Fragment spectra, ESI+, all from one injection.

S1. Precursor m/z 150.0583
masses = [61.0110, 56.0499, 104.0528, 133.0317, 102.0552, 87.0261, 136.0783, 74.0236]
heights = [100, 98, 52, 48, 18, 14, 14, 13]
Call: Putatively Methionine (C5H11NO2S, [M+H]+): CSCCC(N)C(=O)O. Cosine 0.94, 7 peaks. Elutes at 19.5 min. CE 53.
Annotated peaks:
56.0499 = C3H6N+
61.0110 = C2H5S+
74.0236 = C2H4NO2+
87.0261 = C4H7S+
102.0552 = C4H8NO2+
104.0528 = C4H10NS+
133.0317 = C5H9O2S+

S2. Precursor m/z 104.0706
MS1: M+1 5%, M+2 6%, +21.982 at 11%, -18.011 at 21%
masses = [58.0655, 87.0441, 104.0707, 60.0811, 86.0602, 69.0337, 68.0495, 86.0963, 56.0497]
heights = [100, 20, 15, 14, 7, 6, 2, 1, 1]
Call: Likely formula C4H9NO2 ([M+H]+, ion C4H10NO2+). Elutes at 19.6 min. CE 53.
Annotated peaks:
58.0655 = C3H8N+
60.0811 = C3H10N+
69.0337 = C4H5O+
86.0602 = C4H8NO+
87.0441 = C4H7O2+
104.0707 = precursor

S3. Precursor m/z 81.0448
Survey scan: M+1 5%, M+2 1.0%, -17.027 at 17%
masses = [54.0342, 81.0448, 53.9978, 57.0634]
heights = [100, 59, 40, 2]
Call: Composition C4H5N2+; not identified further. May be an in-source fragment. Elutes at 19.6 min. CE 53.
Annotated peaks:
54.0342 = C3H4N+
81.0448 = precursor

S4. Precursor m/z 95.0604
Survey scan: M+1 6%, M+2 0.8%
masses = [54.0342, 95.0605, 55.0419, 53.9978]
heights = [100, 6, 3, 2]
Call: Composition C5H7N2+; not identified further. Elutes at 19.6 min. CE 53.
Annotated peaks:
54.0342 = C3H4N+
95.0605 = precursor

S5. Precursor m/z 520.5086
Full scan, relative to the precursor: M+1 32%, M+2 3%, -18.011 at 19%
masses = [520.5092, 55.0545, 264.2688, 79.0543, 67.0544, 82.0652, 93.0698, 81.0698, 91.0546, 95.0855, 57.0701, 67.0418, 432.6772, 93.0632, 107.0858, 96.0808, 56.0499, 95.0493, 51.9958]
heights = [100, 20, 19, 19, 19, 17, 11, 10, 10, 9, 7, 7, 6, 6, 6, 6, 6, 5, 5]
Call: Level 3: Cer 18:1;O2/16:0 | C34H67NO3 | [M+H-H2O]+. Elutes at 19.7 min. CE 53.
Annotated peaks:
55.0545 = C4H7+
56.0499 = C3H6N+
57.0701 = C4H9+
67.0544 = C5H7+
79.0543 = C6H7+
81.0698 = C6H9+
82.0652 = C5H8N+
91.0546 = C7H7+
93.0698 = C7H9+
95.0493 = C6H7O+
95.0855 = C7H11+
96.0808 = C6H10N+
107.0858 = C8H11+
264.2688 = C18H34N+
520.5092 = precursor

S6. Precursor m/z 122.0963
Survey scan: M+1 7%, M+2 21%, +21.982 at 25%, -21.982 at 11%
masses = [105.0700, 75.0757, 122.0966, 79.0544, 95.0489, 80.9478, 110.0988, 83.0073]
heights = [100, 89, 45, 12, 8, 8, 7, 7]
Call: Composition C8H12N+; not identified further. Elutes at 19.7 min. CE 53.
Annotated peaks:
79.0544 = C6H7+
105.0700 = C8H9+
122.0966 = precursor

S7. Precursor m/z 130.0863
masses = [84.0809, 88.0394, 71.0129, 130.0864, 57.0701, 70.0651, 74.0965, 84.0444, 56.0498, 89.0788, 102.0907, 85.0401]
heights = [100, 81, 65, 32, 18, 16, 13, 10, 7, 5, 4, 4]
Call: Likely formula C6H11NO2 ([M+H]+, ion C6H12NO2+). Class: Carboxylic acids and derivatives. Elutes at 19.7 min. CE 53.
Chance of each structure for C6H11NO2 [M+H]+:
Pipecolic acid, O=C(O)C1CCCCN1, p=0.34
2-iminohexanoic acid, CCCCC(=N)C(=O)O, p=0.04
none of these, p=0.62
Annotated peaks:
56.0498 = C3H6N+
57.0701 = C4H9+
70.0651 = C4H8N+
71.0129 = C3H3O2+
74.0965 = C4H12N+
84.0444 = C4H6NO+
84.0809 = C5H10N+
88.0394 = C3H6NO2+
102.0907 = C5H12NO+
130.0864 = precursor

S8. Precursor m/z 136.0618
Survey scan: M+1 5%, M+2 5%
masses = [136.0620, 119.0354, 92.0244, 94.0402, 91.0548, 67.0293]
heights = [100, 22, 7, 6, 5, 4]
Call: Composition C5H6N5+; not identified further. Class: Imidazopyrimidines. Elutes at 19.8 min. CE 53.
Annotated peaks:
67.0293 = C3H3N2+
92.0244 = C4H2N3+
94.0402 = C4H4N3+
119.0354 = C5H3N4+
136.0620 = precursor

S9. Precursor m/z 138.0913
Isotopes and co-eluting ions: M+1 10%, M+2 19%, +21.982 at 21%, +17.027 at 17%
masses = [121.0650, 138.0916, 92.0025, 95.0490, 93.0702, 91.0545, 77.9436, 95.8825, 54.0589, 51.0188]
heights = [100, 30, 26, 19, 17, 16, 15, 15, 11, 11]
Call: Composition C8H12NO+; not identified further. Elutes at 19.8 min. CE 53.
Annotated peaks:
91.0545 = C7H7+
93.0702 = C7H9+
95.0490 = C6H7O+
121.0650 = C8H9O+
138.0916 = precursor

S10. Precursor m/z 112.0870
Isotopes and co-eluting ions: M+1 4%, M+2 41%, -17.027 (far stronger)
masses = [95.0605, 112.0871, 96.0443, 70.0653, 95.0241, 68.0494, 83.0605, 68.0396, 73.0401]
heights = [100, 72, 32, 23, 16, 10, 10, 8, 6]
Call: Composition C5H10N3+; not identified further. Class: Organonitrogen compounds. May be an in-source fragment. Elutes at 19.8 min. CE 53.
Annotated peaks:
68.0494 = C4H6N+
70.0653 = C4H8N+
83.0605 = C4H7N2+
95.0605 = C5H7N2+
112.0871 = precursor

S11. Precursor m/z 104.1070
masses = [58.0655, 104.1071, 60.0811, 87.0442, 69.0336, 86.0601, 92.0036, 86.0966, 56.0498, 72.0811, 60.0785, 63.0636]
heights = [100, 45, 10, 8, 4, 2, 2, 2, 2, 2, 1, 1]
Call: Composition C5H14NO+; not identified further. Class: Organonitrogen compounds. Elutes at 19.8 min. CE 53.
Annotated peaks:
58.0655 = C3H8N+
60.0811 = C3H10N+
104.1071 = precursor

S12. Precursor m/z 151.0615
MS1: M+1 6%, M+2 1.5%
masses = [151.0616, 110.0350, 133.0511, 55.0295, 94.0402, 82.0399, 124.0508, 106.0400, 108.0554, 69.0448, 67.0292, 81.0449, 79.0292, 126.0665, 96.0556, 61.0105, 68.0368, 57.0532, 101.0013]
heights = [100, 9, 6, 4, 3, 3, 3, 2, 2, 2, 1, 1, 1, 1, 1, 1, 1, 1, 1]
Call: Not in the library, but it fragments like Hypoxanthine (O=c1[nH]cnc2[nH]cnc12) offset by +14.0157 = +CH2. So [M+H]+ of C6H6N4O. The formula is firmer than the structure. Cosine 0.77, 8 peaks. Elutes at 19.9 min. CE 53.
Annotated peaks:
55.0295 = C2H3N2+
67.0292 = C3H3N2+
69.0448 = C3H5N2+
79.0292 = C4H3N2+
81.0449 = C4H5N2+
82.0399 = C3H4N3+
94.0402 = C4H4N3+
96.0556 = C4H6N3+
106.0400 = C5H4N3+
108.0554 = C5H6N3+
110.0350 = C4H4N3O+
124.0508 = C5H6N3O+
133.0511 = C6H5N4+
151.0616 = precursor

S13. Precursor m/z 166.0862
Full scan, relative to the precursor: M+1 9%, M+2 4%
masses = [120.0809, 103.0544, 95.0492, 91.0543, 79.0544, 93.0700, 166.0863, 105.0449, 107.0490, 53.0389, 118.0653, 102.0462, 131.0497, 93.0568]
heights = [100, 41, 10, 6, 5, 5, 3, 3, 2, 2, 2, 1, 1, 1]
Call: Phenylalanine, C9H11NO2, [M+H]+, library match (level 2). SMILES NC(Cc1ccccc1)C(=O)O. Class: Carboxylic acids and derivatives. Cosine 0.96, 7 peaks. Elutes at 19.9 min. CE 53.
Annotated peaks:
53.0389 = C4H5+
79.0544 = C6H7+
91.0543 = C7H7+ benzyl/tropylium
93.0700 = C7H9+
95.0492 = C6H7O+
103.0544 = C8H7+
107.0490 = C7H7O+
118.0653 = C8H8N+
120.0809 = C8H10N+ phenylalanine immonium
166.0863 = precursor

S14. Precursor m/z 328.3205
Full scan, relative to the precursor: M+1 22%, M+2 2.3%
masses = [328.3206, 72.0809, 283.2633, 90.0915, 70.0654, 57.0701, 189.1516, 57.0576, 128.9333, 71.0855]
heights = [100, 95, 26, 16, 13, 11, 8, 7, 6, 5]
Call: Likely formula C20H41NO2 ([M+H]+, ion C20H42NO2+). Class: Fatty Acyls. Elutes at 19.9 min. CE 53.
Chance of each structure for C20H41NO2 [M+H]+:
2-(dimethylamino)ethyl hexadecanoate, CCCCCCCCCCCCCCCC(=O)OCCN(C)C, p=0.16
1-(dimethylamino)ethyl hexadecanoate, CCCCCCCCCCCCCCCC(=O)OC(C)N(C)C, p=0.09
none of these, p=0.75
Annotated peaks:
57.0701 = C4H9+
70.0654 = C4H8N+
71.0855 = C5H11+
72.0809 = C4H10N+
90.0915 = C4H12NO+
283.2633 = C18H35O2+
328.3206 = precursor

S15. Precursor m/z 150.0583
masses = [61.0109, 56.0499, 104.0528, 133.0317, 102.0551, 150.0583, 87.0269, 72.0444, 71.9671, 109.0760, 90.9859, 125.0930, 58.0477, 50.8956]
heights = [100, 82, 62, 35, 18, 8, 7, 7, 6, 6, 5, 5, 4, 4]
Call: Neutral formula C5H11NO2S ([M+H]+); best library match Methionine, SMILES CSCCC(N)C(=O)O. Class: Organic acids and derivatives > Carboxylic acids and derivatives. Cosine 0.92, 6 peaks. Elutes at 19.9 min. CE 53.
Annotated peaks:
56.0499 = C3H6N+
61.0109 = C2H5S+
87.0269 = C4H7S+
102.0551 = C4H8NO2+
104.0528 = C4H10NS+
133.0317 = C5H9O2S+
150.0583 = precursor

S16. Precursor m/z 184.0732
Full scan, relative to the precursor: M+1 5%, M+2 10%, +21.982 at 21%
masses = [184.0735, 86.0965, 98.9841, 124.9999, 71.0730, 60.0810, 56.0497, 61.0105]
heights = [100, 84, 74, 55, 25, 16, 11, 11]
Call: Phosphocholine, C[N+](C)(C)CCOP(=O)([O-])O; C5H15NO4P, [M]+. No standard was run. Elutes at 20.0 min. CE 53.
Chance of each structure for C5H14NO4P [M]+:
Phosphocholine, C[N+](C)(C)CCOP(=O)([O-])O, p=0.95
none of these, p=0.05
Annotated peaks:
56.0497 = C3H6N+
60.0810 = C3H10N+ protonated trimethylamine
86.0965 = C5H12N+
98.9841 = H4O4P+
124.9999 = C2H6O4P+
184.0735 = precursor

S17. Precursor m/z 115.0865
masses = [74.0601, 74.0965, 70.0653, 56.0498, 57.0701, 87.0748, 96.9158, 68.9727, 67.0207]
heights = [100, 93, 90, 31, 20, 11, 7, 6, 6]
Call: Composition C5H11N2O+; not identified further. Elutes at 20.0 min. CE 53.
Annotated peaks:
56.0498 = C3H6N+
57.0701 = C4H9+
70.0653 = C4H8N+
74.0601 = C3H8NO+

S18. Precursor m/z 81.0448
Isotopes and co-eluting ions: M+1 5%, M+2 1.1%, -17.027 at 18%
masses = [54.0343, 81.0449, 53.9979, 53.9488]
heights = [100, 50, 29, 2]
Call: Composition C4H5N2+; not identified further. May be an in-source fragment. Elutes at 20.0 min. CE 53.
Annotated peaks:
54.0343 = C3H4N+
81.0449 = precursor

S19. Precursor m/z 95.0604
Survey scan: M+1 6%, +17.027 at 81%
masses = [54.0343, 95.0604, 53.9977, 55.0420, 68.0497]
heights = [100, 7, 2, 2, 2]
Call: Composition C5H7N2+; not identified further. Elutes at 20.0 min. CE 53.
Annotated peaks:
54.0343 = C3H4N+
95.0604 = precursor

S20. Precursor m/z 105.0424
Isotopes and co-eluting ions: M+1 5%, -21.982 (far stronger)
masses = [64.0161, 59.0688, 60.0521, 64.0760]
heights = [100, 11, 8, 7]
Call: Composition C4H6N2Na+; not identified further. Another ion of the same compound would help confirm this. Elutes at 20.0 min. CE 53.
Annotated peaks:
64.0161 = C2H3NNa+

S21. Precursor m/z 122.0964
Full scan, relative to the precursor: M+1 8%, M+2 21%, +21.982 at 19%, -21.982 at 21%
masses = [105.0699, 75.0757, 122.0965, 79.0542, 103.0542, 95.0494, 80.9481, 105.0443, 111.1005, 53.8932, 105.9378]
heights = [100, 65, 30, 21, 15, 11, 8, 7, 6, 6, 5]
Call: Composition C8H12N+; not identified further. Elutes at 20.1 min. CE 53.
Annotated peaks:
79.0542 = C6H7+
105.0699 = C8H9+
122.0965 = precursor

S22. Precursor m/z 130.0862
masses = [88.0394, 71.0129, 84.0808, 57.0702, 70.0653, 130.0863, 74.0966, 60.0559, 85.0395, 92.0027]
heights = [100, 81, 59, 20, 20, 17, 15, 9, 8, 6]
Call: Likely formula C6H11NO2 ([M+H]+, ion C6H12NO2+). Elutes at 20.1 min. CE 53.
Chance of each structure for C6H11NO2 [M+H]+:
Pipecolic acid, O=C(O)C1CCCCN1, p=0.33
2-iminohexanoic acid, CCCCC(=N)C(=O)O, p=0.04
none of these, p=0.63
Annotated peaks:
57.0702 = C4H9+
70.0653 = C4H8N+
71.0129 = C3H3O2+
74.0966 = C4H12N+
84.0808 = C5H10N+
88.0394 = C3H6NO2+
130.0863 = precursor

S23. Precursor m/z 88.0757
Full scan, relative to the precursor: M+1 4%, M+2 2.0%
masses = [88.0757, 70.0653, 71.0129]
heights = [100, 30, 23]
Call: Likely formula C4H9NO ([M+H]+, ion C4H10NO+). Elutes at 20.1 min. CE 53.
Chance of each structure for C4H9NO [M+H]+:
2-(1-Aziridinyl)ethanol, OCCN1CC1, p=0.15
pyrrolidin-3-ol, OC1CCNC1, p=0.06
Morpholine, C1COCCN1, p=0.06
3-aminobutan-2-one, CC(=O)C(C)N, p=0.04
none of these, p=0.69
Annotated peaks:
70.0653 = C4H8N+
88.0757 = precursor

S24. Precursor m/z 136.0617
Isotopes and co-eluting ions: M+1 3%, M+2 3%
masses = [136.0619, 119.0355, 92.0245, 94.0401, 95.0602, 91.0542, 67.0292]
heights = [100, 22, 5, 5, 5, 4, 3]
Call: Composition C5H6N5+; not identified further. Class: Imidazopyrimidines. Elutes at 20.1 min. CE 53.
Annotated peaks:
67.0292 = C3H3N2+
92.0245 = C4H2N3+
94.0401 = C4H4N3+
119.0355 = C5H3N4+
136.0619 = precursor

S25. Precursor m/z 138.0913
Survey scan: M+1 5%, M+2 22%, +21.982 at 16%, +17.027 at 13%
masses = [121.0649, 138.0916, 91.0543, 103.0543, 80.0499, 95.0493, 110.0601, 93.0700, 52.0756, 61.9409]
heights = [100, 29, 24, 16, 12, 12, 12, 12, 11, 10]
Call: Likely formula C8H11NO ([M+H]+, ion C8H12NO+). Class: Benzene and substituted derivatives. Elutes at 20.1 min. CE 53.
Chance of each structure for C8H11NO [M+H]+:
Tyramine, NCCc1ccc(O)cc1, p=0.12
none of these, p=0.88
Annotated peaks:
80.0499 = C5H6N+
91.0543 = C7H7+
93.0700 = C7H9+
95.0493 = C6H7O+
103.0543 = C8H7+
110.0601 = C6H8NO+
121.0649 = C8H9O+
138.0916 = precursor

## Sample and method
Source: Mus musculus
Mass spectrometer: Thermo Q Exactive Orbitrap
Material: duodenum intestinal content
Treatment: intracerebroventricular leptin
Time: 4 h after injection
Dose: 3 µg per mouse
Sample metadata: treatment group: Leptin; chromatography: HILIC; Merck SeQuant ZIC-HILIC (150 x 2.1 mm, 5 µm)
Project: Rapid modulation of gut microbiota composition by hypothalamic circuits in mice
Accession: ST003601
